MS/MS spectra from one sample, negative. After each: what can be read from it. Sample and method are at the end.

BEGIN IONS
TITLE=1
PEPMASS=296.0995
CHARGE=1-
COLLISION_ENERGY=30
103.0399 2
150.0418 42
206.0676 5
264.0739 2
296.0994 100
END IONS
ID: C11H14N5O5-; most likely C11H15N5O5 as [M-H]-. No structure assigned. Likely class: Purine nucleosides. Confidence 0.99. It comes off at 81 s.
Chance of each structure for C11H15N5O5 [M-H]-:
- 2-O-Methylguanosine, COC1C(O)C(CO)OC1n1cnc2c(=O)[nH]c(N)nc21 30%
- COC1C(CO)OC(N2CN=C3C(=O)N=C(N)N=C32)C1O 4%
- something else 66%
Annotated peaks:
- 103.0399: C4H7O3-
- 150.0418: C5H4N5O-
- 206.0676: C8H8N5O2- (C3H6O3 lost)
- 264.0739: C10H10N5O4- (CH4O lost)
- 296.0994: C11H14N5O5- precursor

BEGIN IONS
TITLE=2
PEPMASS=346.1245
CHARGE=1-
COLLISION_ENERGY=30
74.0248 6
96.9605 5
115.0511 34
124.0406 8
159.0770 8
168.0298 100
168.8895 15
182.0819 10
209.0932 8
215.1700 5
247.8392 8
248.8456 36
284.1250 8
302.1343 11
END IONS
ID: C13H20N3O8-; most likely C13H21N3O8 as [M-H]-. No structure assigned. Confidence 0.93. It comes off at 79 s.
Chance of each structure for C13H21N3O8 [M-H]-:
- CC(=O)NC(C(=O)NC(CC(=O)O)C(=O)NC(C)C(=O)O)C(C)O (in silico) 20%
- something else 80%
Annotated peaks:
- 74.0248: C2H4NO2-
- 115.0511: C4H7N2O2-
- 124.0406: C6H6NO2-
- 159.0770: C6H11N2O3-
- 168.0298: C7H6NO4-
- 182.0819: C9H12NO3-
- 209.0932: C10H13N2O3-
- 284.1250: C12H18N3O5- (CH2O3 lost)
- 302.1343: C12H20N3O6- (CO2 lost)

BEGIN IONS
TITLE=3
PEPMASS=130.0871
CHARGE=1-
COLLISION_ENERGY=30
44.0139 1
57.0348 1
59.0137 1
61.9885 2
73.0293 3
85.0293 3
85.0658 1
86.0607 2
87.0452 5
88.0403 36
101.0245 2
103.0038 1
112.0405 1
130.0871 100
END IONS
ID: The ion is C6H12NO2-. Likely class: Carboxylic acids and derivatives. Possibly formed in the source. Confidence 1.00. It comes off at 79 s.
Annotated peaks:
- 73.0293: C3H5O2- (C3H7N lost)
- 85.0293: C4H5O2- (C2H7N lost)
- 85.0658: C5H9O- (CH3NO lost)
- 86.0607: C4H8NO- (C2H4O lost)
- 87.0452: C4H7O2- (C2H5N lost)
- 88.0403: C3H6NO2- (C3H6 lost)
- 130.0871: C6H12NO2- precursor

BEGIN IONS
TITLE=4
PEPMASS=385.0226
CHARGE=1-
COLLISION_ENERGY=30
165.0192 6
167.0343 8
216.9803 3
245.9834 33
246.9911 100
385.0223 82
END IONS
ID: C15H13O10S-; most likely C15H14O10S as [M-H]-. No structure assigned. Confidence 0.75. It comes off at 78 s.
Chance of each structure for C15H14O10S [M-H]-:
- O=S(=O)(O)OC1Cc2cc(O)cc(O)c2OC1c1cc(O)c(O)c(O)c1 13%
- O=S(=O)(O)Oc1c(O)cc(C2Oc3cc(O)cc(O)c3CC2O)cc1O 7%
- O=S(=O)(O)OC1Cc2c(O)cc(O)cc2OC1c1cc(O)c(O)c(O)c1 (in silico) 5%
- something else 75%
Annotated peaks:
- 165.0192: C8H5O4-
- 167.0343: C8H7O4-
- 245.9834: C8H6O7S-•
- 246.9911: C8H7O7S-
- 385.0223: C15H13O10S- precursor

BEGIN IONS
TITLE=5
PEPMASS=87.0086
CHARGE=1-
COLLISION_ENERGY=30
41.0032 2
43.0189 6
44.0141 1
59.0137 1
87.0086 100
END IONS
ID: The ion is C3H3O3-. Confidence 1.00. It comes off at 79 s.
Annotated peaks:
- 41.0032: C2HO- (CH2O2 lost)
- 43.0189: C2H3O- (CO2 lost)
- 59.0137: C2H3O2- (CO lost)
- 87.0086: C3H3O3- precursor

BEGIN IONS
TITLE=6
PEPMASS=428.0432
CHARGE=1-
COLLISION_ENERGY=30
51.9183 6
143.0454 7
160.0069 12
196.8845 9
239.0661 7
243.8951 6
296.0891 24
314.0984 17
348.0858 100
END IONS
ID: C12H18N3O10S2-; most likely C12H19N3O10S2 as [M-H]-. No structure assigned. Confidence 0.97. It comes off at 80 s.
Chance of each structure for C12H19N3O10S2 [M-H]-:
- CC(=O)NC(CCC(=O)NC(CSS(=O)(=O)O)C(=O)NCC(=O)O)C(=O)O (in silico) 22%
- something else 78%
Annotated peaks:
- 143.0454: C5H7N2O3-
- 160.0069: C5H6NO3S-
- 239.0661: C10H11N2O5-
- 314.0984: C12H16N3O7-
- 348.0858: C12H18N3O7S- (SO3 lost)

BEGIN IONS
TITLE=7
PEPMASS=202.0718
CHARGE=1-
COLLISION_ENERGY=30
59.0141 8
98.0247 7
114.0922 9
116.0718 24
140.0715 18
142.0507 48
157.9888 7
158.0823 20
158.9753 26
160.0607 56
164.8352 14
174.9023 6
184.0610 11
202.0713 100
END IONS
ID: The ion is C8H12NO5-. Likely class: Carboxylic acids and derivatives. Confidence 1.00. It comes off at 79 s.
Annotated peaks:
- 59.0141: C2H3O2-
- 98.0247: C4H4NO2-
- 114.0922: C6H12NO- (C2O4 lost)
- 116.0718: C5H10NO2- (C3H2O3 lost)
- 140.0715: C7H10NO2- (CH2O3 lost)
- 142.0507: C6H8NO3- (C2H4O2 lost)
- 158.0823: C7H12NO3- (CO2 lost)
- 160.0607: C6H10NO4- (C2H2O lost)
- 184.0610: C8H10NO4- (H2O lost)
- 202.0713: C8H12NO5- precursor

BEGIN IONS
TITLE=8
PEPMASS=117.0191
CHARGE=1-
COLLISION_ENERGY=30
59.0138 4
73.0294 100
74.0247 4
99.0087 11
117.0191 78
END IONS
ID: The ion is C4H5O4-. Confidence 1.00. It comes off at 80 s.
Annotated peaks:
- 73.0294: C3H5O2- (CO2 lost)
- 99.0087: C4H3O3- (H2O lost)
- 117.0191: C4H5O4- precursor

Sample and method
Organism: Mus musculus
Acquired on: Thermo Orbitrap Exploris 120
Study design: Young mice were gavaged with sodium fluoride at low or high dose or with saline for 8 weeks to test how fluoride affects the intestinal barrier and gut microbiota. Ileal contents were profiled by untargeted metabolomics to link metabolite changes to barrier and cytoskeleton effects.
Extract: 80% methanol-water
Treatment: saline control (gavage)
Material: ileal contents
Time: 8 weeks
Strain: C57BL/6J
Dose: 0 mg/kg
Study: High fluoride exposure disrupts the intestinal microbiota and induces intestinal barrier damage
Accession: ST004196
